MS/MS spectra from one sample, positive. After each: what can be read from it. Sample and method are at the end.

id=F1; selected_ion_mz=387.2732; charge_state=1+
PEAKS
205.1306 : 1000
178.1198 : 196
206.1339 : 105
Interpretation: Ion formula C20H36N4NaO2+; adduct and structure open. Eluted at 247 s.

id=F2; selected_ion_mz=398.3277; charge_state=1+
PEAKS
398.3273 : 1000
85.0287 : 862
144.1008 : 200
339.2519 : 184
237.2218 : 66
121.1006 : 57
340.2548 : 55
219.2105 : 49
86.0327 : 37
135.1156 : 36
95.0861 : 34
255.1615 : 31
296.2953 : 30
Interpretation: [M+H]+ of CAR 16:1, C23H43NO4 (rule-based lipid annotation). Double-bond position and branching are not determined. Eluted at 418 s.

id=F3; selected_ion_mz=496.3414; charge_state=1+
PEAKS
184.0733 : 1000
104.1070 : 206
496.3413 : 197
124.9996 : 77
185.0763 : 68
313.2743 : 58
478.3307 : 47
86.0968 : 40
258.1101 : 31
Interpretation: [M+H]+ of LPC 16:0, C24H50NO7P (rule-based lipid annotation). Eluted at 421 s.

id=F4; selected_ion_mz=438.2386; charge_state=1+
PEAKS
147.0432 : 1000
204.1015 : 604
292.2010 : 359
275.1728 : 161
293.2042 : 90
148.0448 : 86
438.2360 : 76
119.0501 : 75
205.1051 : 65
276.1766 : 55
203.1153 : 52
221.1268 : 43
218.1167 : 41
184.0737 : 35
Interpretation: [M+H]+, C25H31N3O4, O=C(C=Cc1ccc(O)cc1)NCCCCNCCCNC(=O)C=Cc1ccc(O)cc1, Dicoumaroyl Spermidine [level 2]. Belongs to Benzene and substituted derivatives. Eluted at 229 s.

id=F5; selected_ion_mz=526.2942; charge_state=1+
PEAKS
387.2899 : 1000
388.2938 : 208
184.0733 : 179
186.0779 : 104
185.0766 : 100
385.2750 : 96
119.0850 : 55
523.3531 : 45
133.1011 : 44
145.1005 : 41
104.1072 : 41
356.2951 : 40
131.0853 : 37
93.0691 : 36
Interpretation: Ion formula C27H45NO7P+; adduct and structure open. Likely class: Glycerophospholipids. Eluted at 410 s.

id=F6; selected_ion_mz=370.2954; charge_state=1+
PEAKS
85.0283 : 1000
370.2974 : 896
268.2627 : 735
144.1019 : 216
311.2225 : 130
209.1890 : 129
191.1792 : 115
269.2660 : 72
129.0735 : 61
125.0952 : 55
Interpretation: Lipid: CAR 14:1 (C21H39NO4, [M+H]+). The chain is known only by its carbons and double bonds. Eluted at 380 s.

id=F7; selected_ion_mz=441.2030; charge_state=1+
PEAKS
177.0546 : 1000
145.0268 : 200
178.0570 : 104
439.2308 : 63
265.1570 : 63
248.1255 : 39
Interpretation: Level 3: C24H28N2O6 | [M+H]+ | Diferuloyl putrescine or isomer | C(=CC(=O)NCCCCNC(=O)C=Cc1ccc(O)c(OC)c1)c1ccc(O)c(OC)c1. Compound class: Phenols. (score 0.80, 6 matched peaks). Eluted at 274 s.

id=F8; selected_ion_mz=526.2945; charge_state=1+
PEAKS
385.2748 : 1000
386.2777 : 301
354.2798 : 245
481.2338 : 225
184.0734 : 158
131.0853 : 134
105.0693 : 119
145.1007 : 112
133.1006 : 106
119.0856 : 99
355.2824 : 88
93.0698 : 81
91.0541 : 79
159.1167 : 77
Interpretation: Ion formula C27H45NO7P+; adduct and structure open. Likely class: Glycerophospholipids. Eluted at 408 s.

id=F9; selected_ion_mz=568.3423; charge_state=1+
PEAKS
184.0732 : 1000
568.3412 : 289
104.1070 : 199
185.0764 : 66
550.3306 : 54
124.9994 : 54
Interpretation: Level 3: LPC 22:6 | C30H50NO7P | [M+H]+. Double-bond position and branching are not determined. Eluted at 409 s.

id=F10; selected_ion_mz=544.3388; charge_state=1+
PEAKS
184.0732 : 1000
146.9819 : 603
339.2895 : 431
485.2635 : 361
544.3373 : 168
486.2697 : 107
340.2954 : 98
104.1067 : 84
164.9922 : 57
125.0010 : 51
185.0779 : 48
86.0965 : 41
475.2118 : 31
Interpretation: Ion formula C26H52NNaO7P+; adduct and structure open. Likely class: Glycerophospholipids. Eluted at 427 s.

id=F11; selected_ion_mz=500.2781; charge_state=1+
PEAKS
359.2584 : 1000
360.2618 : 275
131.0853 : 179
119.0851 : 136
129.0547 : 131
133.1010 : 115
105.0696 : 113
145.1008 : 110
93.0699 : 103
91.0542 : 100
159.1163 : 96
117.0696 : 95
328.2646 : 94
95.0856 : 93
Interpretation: LPE 20:5, C25H42NO7P, [M+H]+; lysophosphatidylethanolamine by its class-specific fragments. Double-bond position and branching are not determined. Eluted at 385 s.

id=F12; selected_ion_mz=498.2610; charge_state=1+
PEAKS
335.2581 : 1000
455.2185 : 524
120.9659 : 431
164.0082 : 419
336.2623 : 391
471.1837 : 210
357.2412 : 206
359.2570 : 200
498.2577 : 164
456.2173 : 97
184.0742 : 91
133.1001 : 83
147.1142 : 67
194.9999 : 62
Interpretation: Ion formula C23H42NNaO7P+; adduct and structure open. Likely class: Glycerophospholipids. Eluted at 383 s.

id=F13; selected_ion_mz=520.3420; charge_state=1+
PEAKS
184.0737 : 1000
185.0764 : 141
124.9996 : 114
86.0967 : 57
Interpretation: Lipid LPC 18:2 (C26H50NO7P, [M+H]+), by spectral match. (lysophosphatidylcholine). Eluted at 403 s.

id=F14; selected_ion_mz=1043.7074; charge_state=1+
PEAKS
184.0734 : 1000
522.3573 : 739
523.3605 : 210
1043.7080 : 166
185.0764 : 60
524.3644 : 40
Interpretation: Ion formula C52H105N2O14P2+; adduct and structure open. Likely class: Glycerophospholipids. Eluted at 426 s.

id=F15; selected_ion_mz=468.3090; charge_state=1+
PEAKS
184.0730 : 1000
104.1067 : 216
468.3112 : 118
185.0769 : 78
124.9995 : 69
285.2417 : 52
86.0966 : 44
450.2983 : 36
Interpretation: Level 3: LPC 14:0 | C22H46NO7P | [M+H]+. Branching and the place of the chain on the backbone are not determined. Eluted at 387 s.

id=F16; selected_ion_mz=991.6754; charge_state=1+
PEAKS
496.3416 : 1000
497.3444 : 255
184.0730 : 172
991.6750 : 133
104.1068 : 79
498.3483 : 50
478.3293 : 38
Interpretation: Ion formula C48H101N2O14P2+; adduct and structure open. Likely class: Glycerophospholipids. Eluted at 423 s.

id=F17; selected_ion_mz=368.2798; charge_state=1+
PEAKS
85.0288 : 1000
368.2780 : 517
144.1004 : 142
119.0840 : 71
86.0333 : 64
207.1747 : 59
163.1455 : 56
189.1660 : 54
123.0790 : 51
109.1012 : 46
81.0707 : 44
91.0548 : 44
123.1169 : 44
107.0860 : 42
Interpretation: Ion formula C21H38NO4+; adduct and structure open. Likely class: Fatty Acyls. Eluted at 366 s.

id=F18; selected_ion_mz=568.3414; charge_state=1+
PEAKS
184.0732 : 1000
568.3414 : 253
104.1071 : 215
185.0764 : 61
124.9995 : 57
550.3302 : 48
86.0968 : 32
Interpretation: Fragments are those of a lysophosphatidylcholine. Mass fits LPC 22:6, C30H50NO7P, as [M+H]+. Double-bond position and branching are not determined. Eluted at 409 s.

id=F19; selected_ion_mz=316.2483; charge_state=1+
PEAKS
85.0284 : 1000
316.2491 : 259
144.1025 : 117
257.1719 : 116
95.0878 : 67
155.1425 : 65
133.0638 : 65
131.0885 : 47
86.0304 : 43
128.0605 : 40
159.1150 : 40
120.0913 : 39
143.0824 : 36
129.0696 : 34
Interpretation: Lipid: CAR 10:0 (C17H33NO4, [M+H]+). The spectrum gives chain length, not branching or attachment site. Eluted at 328 s.

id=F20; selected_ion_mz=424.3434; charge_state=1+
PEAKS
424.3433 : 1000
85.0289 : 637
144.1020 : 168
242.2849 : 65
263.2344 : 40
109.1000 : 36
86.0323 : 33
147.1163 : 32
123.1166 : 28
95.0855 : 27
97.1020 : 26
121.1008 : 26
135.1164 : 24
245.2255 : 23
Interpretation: Lipid: CAR 18:2 (C25H45NO4, [M+H]+). The chain is known only by its carbons and double bonds. Eluted at 430 s.

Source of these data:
Source given for the study: food metagenome
Instrument: maXis
Material: small trout 14
Study: GFOP - subsets - Qemistree
